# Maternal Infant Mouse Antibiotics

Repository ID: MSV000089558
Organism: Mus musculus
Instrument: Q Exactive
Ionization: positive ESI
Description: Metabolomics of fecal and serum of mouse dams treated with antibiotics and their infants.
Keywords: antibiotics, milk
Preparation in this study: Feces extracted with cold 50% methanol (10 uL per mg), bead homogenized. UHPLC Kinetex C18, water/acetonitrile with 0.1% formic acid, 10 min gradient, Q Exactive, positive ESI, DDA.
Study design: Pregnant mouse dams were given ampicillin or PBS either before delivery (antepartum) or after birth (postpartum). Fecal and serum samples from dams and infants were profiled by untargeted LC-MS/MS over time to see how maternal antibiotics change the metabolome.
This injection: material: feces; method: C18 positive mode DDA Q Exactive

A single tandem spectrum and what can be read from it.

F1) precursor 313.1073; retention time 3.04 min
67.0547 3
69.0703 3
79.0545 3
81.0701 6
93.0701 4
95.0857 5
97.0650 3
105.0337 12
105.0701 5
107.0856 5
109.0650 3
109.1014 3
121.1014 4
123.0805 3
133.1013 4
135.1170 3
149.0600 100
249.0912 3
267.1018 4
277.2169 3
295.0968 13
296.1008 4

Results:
F1 (313.1073): Fragment formulas: 295.0968 C18H15O4+, 149.0600 C9H9O2+. The ion is C18H17O5+.
